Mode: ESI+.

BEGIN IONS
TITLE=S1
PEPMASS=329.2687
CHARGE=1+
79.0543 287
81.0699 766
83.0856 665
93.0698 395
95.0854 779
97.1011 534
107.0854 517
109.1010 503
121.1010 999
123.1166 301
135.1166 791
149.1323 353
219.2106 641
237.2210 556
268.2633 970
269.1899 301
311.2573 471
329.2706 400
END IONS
C19H37O4+; most likely C19H36O4 as [M+H]+. No structure assigned. Class: Glycerolipids. It comes off at 318 s.
Peaks: 79.0543 = C6H7+; 81.0699 = C6H9+; 83.0856 = C6H11+; 93.0698 = C7H9+; 95.0854 = C7H11+; 97.1011 = C7H13+; 107.0854 = C8H11+; 109.1010 = C8H13+; 121.1010 = C9H13+; 123.1166 = C9H15+; 135.1166 = C10H15+; 149.1323 = C11H17+; 219.2106 = C16H27+; 237.2210 = C16H29O+ loss of C3H8O3; 311.2573 = C19H35O3+ loss of H2O; 329.2706 = C19H37O4+ precursor

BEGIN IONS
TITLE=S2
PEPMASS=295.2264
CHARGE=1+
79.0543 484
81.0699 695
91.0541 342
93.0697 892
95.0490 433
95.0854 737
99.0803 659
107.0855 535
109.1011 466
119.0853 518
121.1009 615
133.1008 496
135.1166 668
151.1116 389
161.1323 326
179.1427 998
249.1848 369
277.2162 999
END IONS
[M+H]+ of C18H30O3. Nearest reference: FA 18:3;O; the fit is partial. The places of the oxygens and of any double bond are not determined. Belongs to fatty acid. It comes off at 361 s.
Peaks: 79.0543 = C6H7+; 81.0699 = C6H9+; 91.0541 = C7H7+; 93.0697 = C7H9+; 95.0854 = C7H11+; 99.0803 = C6H11O+; 107.0855 = C8H11+; 109.1011 = C8H13+; 119.0853 = C9H11+; 121.1009 = C9H13+; 133.1008 = C10H13+; 135.1166 = C10H15+; 151.1116 = C10H15O+; 161.1323 = C12H17+; 179.1427 = C12H19O+; 277.2162 = C18H29O2+ loss of H2O

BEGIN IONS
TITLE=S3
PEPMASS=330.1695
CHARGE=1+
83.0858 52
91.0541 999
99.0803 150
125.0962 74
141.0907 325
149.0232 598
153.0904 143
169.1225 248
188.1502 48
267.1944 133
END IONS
Ion formula C19H24NO4+; adduct and structure open. Class: Benzene and substituted derivatives. It comes off at 375 s.
Peaks: 83.0858 = C6H11+; 91.0541 = C7H7+; 99.0803 = C6H11O+; 141.0907 = C8H13O2+; 149.0232 = C8H5O3+; 153.0904 = C9H13O2+; 169.1225 = C10H17O2+

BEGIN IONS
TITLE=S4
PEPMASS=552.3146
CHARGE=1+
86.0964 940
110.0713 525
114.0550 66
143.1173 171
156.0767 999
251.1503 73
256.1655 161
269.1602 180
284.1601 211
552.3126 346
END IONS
C25H42N7O7+; most likely C25H41N7O7 as [M+H]+. No structure assigned. Class: Polypeptides. It comes off at 166 s.
Peaks: 86.0964 = C5H12N+; 110.0713 = C5H8N3+; 114.0550 = C5H8NO2+; 143.1173 = C7H15N2O+; 156.0767 = C6H10N3O2+; 251.1503 = C12H19N4O2+; 256.1655 = C12H22N3O3+; 552.3126 = C25H42N7O7+ precursor

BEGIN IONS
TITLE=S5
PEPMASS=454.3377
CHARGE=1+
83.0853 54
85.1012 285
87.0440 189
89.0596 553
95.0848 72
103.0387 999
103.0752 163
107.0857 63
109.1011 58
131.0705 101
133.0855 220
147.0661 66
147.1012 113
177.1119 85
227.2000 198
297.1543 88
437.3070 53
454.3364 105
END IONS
C22H48NO8+; most likely C22H44O8 as [M+NH4]+. No structure assigned. It comes off at 356 s.
Chance of each structure for C22H44O8 [M+NH4]+: CCCCCCCCCCOCCOCCOCCOCCOCCOCC(=O)O 0.24; not listed 0.76
Peaks: 83.0853 = C6H11+; 85.1012 = C6H13+; 87.0440 = C4H7O2+; 89.0596 = C4H9O2+; 95.0848 = C7H11+; 103.0387 = C4H7O3+; 103.0752 = C5H11O2+; 107.0857 = C8H11+; 109.1011 = C8H13+; 131.0705 = C6H11O3+; 133.0855 = C6H13O3+; 147.1012 = C7H15O3+; 177.1119 = C8H17O4+; 227.2000 = C14H27O2+; 297.1543 = C12H25O8+; 454.3364 = C22H48NO8+ precursor

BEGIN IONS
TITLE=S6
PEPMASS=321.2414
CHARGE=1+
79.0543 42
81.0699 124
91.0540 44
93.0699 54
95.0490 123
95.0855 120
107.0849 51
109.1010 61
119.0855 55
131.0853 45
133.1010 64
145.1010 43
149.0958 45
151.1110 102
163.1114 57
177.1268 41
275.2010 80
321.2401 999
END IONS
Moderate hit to 5-(1,2,4a,5-tetramethyl-7-oxo-3,4,8,8a-tetrahydro-2H-naphthalen-1-yl)-3-methylpentanoic acid, CC1=CC(=O)CC2C1(C)CCC(C)C2(C)CCC(C)CC(=O)O; C20H32O3 as [M+H]+. The formula is firmer than the structure. Compound class: Lipids and lipid-like molecules > Prenol lipids. It comes off at 430 s.
Peaks: 79.0543 = C6H7+; 81.0699 = C6H9+; 91.0540 = C7H7+; 93.0699 = C7H9+; 95.0490 = C6H7O+; 95.0855 = C7H11+; 107.0849 = C8H11+; 109.1010 = C8H13+; 119.0855 = C9H11+; 131.0853 = C10H11+; 133.1010 = C10H13+; 145.1010 = C11H13+; 149.0958 = C10H13O+; 151.1110 = C10H15O+; 163.1114 = C11H15O+; 177.1268 = C12H17O+; 321.2401 = C20H33O3+ precursor

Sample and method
Source given for the study: Homo sapiens
Acquired on: Q Exactive
Setting: house
Extract: ethanol
Material: surface swab
Dataset: Homechem LCMS data
